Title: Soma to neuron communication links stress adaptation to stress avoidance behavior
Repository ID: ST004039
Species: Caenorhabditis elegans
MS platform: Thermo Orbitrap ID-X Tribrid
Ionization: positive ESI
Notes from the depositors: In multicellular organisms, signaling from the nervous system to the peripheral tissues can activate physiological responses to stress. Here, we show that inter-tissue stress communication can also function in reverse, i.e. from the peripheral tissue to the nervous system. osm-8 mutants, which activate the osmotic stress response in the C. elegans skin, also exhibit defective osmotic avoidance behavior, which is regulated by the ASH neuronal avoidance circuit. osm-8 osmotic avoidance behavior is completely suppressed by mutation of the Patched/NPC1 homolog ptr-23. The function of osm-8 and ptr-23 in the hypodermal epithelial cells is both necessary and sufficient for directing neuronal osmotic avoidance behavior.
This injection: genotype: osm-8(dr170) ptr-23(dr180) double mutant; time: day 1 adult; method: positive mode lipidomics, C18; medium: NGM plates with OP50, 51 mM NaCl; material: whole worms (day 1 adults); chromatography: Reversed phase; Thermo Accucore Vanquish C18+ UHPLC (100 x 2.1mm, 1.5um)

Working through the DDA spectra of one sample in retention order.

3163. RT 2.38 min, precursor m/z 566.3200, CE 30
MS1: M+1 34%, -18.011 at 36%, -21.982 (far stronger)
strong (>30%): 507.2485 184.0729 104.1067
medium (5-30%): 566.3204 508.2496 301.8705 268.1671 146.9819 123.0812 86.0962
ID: Composition C28H50NNaO7P+; not identified further.
Fragment ions: 86.0962 C5H12N+; 104.1067 C5H14NO+; 146.9819 C2H5NaO4P+; 507.2485 C25H41NaO7P+ loss of C3H9N; 566.3204 C28H50NNaO7P+ (precursor)

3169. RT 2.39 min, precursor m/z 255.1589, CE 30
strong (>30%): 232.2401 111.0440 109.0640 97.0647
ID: Composition C14H23O4+; not identified further.
Fragment ions: 97.0647 C6H9O+; 109.0640 C7H9O+; 111.0440 C6H7O2+

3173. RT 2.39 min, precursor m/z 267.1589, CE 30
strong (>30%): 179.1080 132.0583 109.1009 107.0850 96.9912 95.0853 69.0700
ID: Composition C15H23O4+; not identified further.
Fragment ions: 69.0700 C5H9+; 95.0853 C7H11+; 96.9912 C4HO3+; 107.0850 C8H11+; 109.1009 C8H13+

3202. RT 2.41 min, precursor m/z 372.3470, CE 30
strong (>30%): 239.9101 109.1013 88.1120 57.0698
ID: Composition C22H46NO3+; not identified further.
Fragment ions: 57.0698 C4H9+; 88.1120 C5H14N+; 109.1013 C8H13+

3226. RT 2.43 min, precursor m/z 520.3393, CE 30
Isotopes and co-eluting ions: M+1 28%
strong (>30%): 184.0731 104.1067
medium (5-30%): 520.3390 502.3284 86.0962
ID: Level 3: LPC 18:2 | C26H50NO7P | [M+H]+.
Fragment ions: 86.0962 C5H12N+; 104.1067 C5H14NO+; 184.0731 C5H15NO4P+; 502.3284 C26H49NO6P+ loss of H2O; 520.3390 C26H51NO7P+ (precursor)

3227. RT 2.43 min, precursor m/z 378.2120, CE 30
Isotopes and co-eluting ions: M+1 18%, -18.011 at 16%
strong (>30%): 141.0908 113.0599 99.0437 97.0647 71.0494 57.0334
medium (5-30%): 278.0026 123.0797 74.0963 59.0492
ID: Best ion formula, uncertain: C17H32NO8+.
Fragment ions: 57.0334 C3H5O+; 59.0492 C3H7O+; 71.0494 C4H7O+; 74.0963 C4H12N+; 97.0647 C6H9O+; 99.0437 C5H7O2+; 113.0599 C6H9O2+; 123.0797 C8H11O+; 141.0908 C8H13O2+

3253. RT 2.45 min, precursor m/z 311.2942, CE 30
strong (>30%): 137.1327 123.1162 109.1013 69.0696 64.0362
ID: Composition C20H39O2+; not identified further.
Ranked candidates for C20H38O2 [M+H]+: CC1(C)CC(C2CC(C)(C)CC(C)(C)C2O)C(O)C(C)(C)C1, p=6%; CC(CCO)CCC1(C)C(C)CCC2(C)C1CCCC2(C)O, p=5%; other, p=89%
Fragment ions: 69.0696 C5H9+; 109.1013 C8H13+; 123.1162 C9H15+; 137.1327 C10H17+

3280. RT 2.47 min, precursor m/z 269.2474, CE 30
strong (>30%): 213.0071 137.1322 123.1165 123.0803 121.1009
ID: Composition C17H33O2+; not identified further.
Fragment ions: 121.1009 C9H13+; 123.0803 C8H11O+; 123.1165 C9H15+; 137.1322 C10H17+

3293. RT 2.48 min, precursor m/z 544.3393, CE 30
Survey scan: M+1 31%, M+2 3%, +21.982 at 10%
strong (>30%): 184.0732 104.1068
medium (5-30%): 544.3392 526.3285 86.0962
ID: Lipid: LPC 20:4 (C28H50NO7P, [M+H]+). The chain is known only by its carbons and double bonds.
Fragment ions: 86.0962 C5H12N+; 104.1068 C5H14NO+; 184.0732 C5H15NO4P+; 526.3285 C28H49NO6P+ loss of H2O; 544.3392 C28H51NO7P+ (precursor)

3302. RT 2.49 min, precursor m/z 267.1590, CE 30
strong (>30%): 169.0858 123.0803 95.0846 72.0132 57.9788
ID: Composition C15H23O4+; not identified further.
Ranked candidates for C15H22O4 [M+H]+: CCC(C)(C)C(=O)OC1C2CC3C1OC(=O)C3(C)C2, p=26%; Trichodermarin A, CC1=CC23OC4CC(O)C(C)(C4(CO)O2)C3(C)CC1, p=8%; other, p=66%
Fragment ions: 95.0846 C7H11+; 123.0803 C8H11O+; 169.0858 C9H13O3+ loss of C6H10O

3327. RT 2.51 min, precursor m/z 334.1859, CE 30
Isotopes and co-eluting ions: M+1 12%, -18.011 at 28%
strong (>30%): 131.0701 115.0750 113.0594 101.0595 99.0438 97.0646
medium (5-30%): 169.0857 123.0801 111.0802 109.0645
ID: Composition C15H28NO7+; not identified further.
Fragment ions: 97.0646 C6H9O+; 99.0438 C5H7O2+; 101.0595 C5H9O2+; 109.0645 C7H9O+; 111.0802 C7H11O+; 113.0594 C6H9O2+; 115.0750 C6H11O2+; 123.0801 C8H11O+; 131.0701 C6H11O3+; 169.0857 C9H13O3+

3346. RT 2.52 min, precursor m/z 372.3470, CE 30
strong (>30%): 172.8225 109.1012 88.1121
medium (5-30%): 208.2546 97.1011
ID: Composition C22H46NO3+; not identified further.
Fragment ions: 88.1121 C5H14N+; 97.1011 C7H13+; 109.1012 C8H13+

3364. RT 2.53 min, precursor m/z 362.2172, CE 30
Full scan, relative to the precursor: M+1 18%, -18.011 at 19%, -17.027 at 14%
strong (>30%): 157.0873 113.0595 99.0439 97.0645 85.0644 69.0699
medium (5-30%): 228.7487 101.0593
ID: Composition C17H32NO7+; not identified further.
Fragment ions: 69.0699 C5H9+; 85.0644 C5H9O+; 97.0645 C6H9O+; 99.0439 C5H7O2+; 101.0593 C5H9O2+; 113.0595 C6H9O2+; 157.0873 C11H11N+•

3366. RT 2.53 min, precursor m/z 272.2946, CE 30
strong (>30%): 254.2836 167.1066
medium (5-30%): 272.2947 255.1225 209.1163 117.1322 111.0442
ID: C17H38NO+; most likely C17H37NO as [M+H]+. No structure assigned.
Fragment ions: 254.2836 C17H36N+ loss of H2O; 272.2947 C17H38NO+ (precursor)

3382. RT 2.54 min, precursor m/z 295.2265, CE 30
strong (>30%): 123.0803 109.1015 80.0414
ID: Composition C18H31O3+; not identified further.
Fragment ions: 109.1015 C8H13+; 123.0803 C8H11O+

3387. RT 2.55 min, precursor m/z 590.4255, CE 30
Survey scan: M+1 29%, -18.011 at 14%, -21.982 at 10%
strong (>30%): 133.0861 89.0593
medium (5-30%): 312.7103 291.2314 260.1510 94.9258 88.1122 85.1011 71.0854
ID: Composition C31H60NO9+; not identified further.
Fragment ions: 71.0854 C5H11+; 85.1011 C6H13+; 291.2314 C19H31O2+

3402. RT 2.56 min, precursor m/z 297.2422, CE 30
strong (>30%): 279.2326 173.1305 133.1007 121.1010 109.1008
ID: Composition C18H33O3+; not identified further.
Fragment ions: 109.1008 C8H13+; 121.1010 C9H13+; 133.1007 C10H13+

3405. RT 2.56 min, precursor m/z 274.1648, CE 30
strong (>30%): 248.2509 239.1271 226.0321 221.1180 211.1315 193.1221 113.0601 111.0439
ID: C13H24NO5+; most likely C13H20O5 as [M+NH4]+. No structure assigned.
Fragment ions: 111.0439 C6H7O2+; 113.0601 C6H9O2+; 193.1221 C12H17O2+ loss of CH7NO3; 211.1315 C12H19O3+ loss of CH5NO2; 239.1271 C13H19O4+ loss of H2O + NH3

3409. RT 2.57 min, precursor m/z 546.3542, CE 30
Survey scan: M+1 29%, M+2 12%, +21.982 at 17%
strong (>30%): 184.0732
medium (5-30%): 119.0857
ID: Composition C28H53NO7P+; not identified further.
Fragment ions: 119.0857 C9H11+; 184.0732 C5H15NO4P+

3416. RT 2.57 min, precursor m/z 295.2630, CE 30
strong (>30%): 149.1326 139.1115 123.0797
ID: Composition C19H35O2+; not identified further.
Fragment ions: 123.0797 C8H11O+; 139.1115 C9H15O+; 149.1326 C11H17+

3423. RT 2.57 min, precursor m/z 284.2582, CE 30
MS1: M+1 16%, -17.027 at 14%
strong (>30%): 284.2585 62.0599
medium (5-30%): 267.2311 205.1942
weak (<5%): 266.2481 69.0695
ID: Lipid: NAE 15:1 (C17H33NO2, [M+H]+).
Fragment ions: 62.0599 C2H8NO+; 69.0695 C5H9+; 205.1942 C15H25+ loss of C2H9NO2; 266.2481 C17H32NO+ loss of H2O; 267.2311 C17H31O2+ loss of NH3; 284.2585 C17H34NO2+ (precursor)

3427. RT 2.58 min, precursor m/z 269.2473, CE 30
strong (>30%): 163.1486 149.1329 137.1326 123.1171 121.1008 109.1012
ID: Composition C17H33O2+; not identified further.
Ranked candidates for C17H32O2 [M+H]+: CCC1(O)CCC2C(C)(C)CCCC2(C)C1CCO, p=16%; CC1(C)CCCC2(C)C1CCC(C)(O)C2CCCO (in silico), p=4%; CC1(C)CCCC2(C)C1CCCC(C)(O)C2CCO, p=3%; other, p=77%
Fragment ions: 109.1012 C8H13+; 121.1008 C9H13+; 123.1171 C9H15+; 137.1326 C10H17+

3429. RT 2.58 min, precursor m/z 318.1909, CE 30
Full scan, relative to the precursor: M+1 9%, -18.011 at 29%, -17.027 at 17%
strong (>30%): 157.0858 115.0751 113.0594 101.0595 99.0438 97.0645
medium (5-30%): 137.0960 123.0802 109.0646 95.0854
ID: Composition C15H28NO6+; not identified further.
Fragment ions: 95.0854 C7H11+; 97.0645 C6H9O+; 99.0438 C5H7O2+; 101.0595 C5H9O2+; 109.0646 C7H9O+; 113.0594 C6H9O2+; 115.0751 C6H11O2+; 123.0802 C8H11O+; 137.0960 C9H13O+; 157.0858 C8H13O3+

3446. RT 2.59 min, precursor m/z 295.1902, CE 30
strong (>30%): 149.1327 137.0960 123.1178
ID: Composition C17H27O4+; not identified further.
Fragment ions: 137.0960 C9H13O+; 149.1327 C11H17+

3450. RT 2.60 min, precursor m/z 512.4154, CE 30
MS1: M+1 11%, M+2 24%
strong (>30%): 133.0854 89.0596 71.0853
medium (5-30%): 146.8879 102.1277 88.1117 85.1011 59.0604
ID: Composition C26H58NO8+; not identified further.
Fragment ions: 71.0853 C5H11+; 85.1011 C6H13+; 89.0596 C4H9O2+; 133.0854 C6H13O3+

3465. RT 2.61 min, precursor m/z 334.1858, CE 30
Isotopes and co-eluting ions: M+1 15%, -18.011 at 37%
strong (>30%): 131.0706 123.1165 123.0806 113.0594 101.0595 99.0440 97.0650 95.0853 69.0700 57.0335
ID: Composition C15H28NO7+; not identified further.
Fragment ions: 57.0335 C3H5O+; 69.0700 C5H9+; 95.0853 C7H11+; 97.0650 C6H9O+; 99.0440 C5H7O2+; 101.0595 C5H9O2+; 113.0594 C6H9O2+; 123.0806 C8H11O+; 123.1165 C9H15+; 131.0706 C6H11O3+

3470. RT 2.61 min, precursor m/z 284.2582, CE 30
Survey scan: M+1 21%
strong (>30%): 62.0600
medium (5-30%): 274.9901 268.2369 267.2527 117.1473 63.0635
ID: [M+H]+ of NAE 15:1, C17H33NO2 (rule-based lipid annotation).
Fragment ions: 62.0600 C2H8NO+

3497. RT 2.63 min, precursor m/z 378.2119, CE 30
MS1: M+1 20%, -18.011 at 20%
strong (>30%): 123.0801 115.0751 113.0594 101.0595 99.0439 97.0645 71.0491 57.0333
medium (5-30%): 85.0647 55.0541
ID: Composition C17H32NO8+; not identified further.
Fragment ions: 55.0541 C4H7+; 57.0333 C3H5O+; 71.0491 C4H7O+; 85.0647 C5H9O+; 97.0645 C6H9O+; 99.0439 C5H7O2+; 101.0595 C5H9O2+; 113.0594 C6H9O2+; 115.0751 C6H11O2+; 123.0801 C8H11O+

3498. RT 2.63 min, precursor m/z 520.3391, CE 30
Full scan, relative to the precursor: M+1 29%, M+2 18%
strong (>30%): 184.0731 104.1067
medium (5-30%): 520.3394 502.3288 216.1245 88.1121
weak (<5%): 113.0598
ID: Lipid: LPC 18:2 (C26H50NO7P, [M+H]+).
Fragment ions: 88.1121 C5H14N+; 104.1067 C5H14NO+; 113.0598 C6H9O2+; 184.0731 C5H15NO4P+; 502.3288 C26H49NO6P+ loss of H2O; 520.3394 C26H51NO7P+ (precursor)

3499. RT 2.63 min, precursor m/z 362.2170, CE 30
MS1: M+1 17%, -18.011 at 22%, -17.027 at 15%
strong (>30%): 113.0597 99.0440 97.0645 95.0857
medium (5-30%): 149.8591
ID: Best ion formula, uncertain: C17H32NO7+.
Fragment ions: 95.0857 C7H11+; 97.0645 C6H9O+; 99.0440 C5H7O2+; 113.0597 C6H9O2+

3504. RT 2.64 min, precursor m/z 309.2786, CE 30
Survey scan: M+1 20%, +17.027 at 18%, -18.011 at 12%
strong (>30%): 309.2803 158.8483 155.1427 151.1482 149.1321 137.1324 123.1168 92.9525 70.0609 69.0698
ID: Composition C20H37O2+; not identified further.
Fragment ions: 69.0698 C5H9+; 123.1168 C9H15+; 137.1324 C10H17+; 149.1321 C11H17+; 151.1482 C11H19+; 155.1427 C10H19O+; 309.2803 C20H37O2+ (precursor)

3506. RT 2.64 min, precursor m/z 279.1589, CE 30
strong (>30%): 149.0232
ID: Composition C16H23O4+; not identified further.
Ranked candidates for C16H22O4 [M+H]+: Dibutyl phthalate, CCCCOC(=O)c1ccccc1C(=O)OCCCC, p=15%; Octyl hydrogen phthalate, CCCCCCCCOC(=O)c1ccccc1C(=O)O, p=6%; Diisobutyl phthalate, CC(C)COC(=O)c1ccccc1C(=O)OCC(C)C, p=5%; other, p=74%
Fragment ions: 149.0232 C8H5O3+

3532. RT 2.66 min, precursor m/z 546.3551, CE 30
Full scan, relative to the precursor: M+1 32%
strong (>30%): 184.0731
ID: Composition C28H53NO7P+; not identified further.
Fragment ions: 184.0731 C5H15NO4P+

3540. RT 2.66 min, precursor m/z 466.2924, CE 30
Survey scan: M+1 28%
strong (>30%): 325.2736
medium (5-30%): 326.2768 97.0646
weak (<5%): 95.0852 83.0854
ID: Lipid: LPE 17:1 (C22H44NO7P, [M+H]+).
Fragment ions: 83.0854 C6H11+; 95.0852 C7H11+; 97.0646 C6H9O+; 325.2736 C20H37O3+

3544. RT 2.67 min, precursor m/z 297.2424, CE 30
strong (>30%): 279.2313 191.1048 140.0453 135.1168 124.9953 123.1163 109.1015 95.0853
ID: Composition C18H33O3+; not identified further.
Fragment ions: 95.0853 C7H11+; 109.1015 C8H13+; 123.1163 C9H15+; 135.1168 C10H15+; 279.2313 C18H31O2+ loss of H2O

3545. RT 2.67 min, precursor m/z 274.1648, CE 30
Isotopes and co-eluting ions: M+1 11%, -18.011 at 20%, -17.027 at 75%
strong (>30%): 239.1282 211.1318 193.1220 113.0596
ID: C13H24NO5+; most likely C13H20O5 as [M+NH4]+. No structure assigned.
Fragment ions: 113.0596 C6H9O2+; 193.1220 C12H17O2+ loss of CH7NO3; 211.1318 C12H19O3+ loss of CH5NO2; 239.1282 C13H19O4+ loss of H2O + NH3

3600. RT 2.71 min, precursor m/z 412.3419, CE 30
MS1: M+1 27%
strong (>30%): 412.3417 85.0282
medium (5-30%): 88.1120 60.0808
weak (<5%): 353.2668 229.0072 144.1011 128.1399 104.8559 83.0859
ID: Lipid: CAR 17:1 (C24H45NO4, [M+H]+).
Fragment ions: 60.0808 C3H10N+; 83.0859 C6H11+; 85.0282 C4H5O2+; 88.1120 C5H14N+; 144.1011 C7H14NO2+; 412.3417 C24H46NO4+ (precursor)

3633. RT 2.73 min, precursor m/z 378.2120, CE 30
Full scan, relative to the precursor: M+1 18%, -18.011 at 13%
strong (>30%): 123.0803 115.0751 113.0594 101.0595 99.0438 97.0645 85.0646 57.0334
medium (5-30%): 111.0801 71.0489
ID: Composition C17H32NO8+; not identified further.
Fragment ions: 57.0334 C3H5O+; 71.0489 C4H7O+; 85.0646 C5H9O+; 97.0645 C6H9O+; 99.0438 C5H7O2+; 101.0595 C5H9O2+; 111.0801 C7H11O+; 113.0594 C6H9O2+; 115.0751 C6H11O2+; 123.0803 C8H11O+
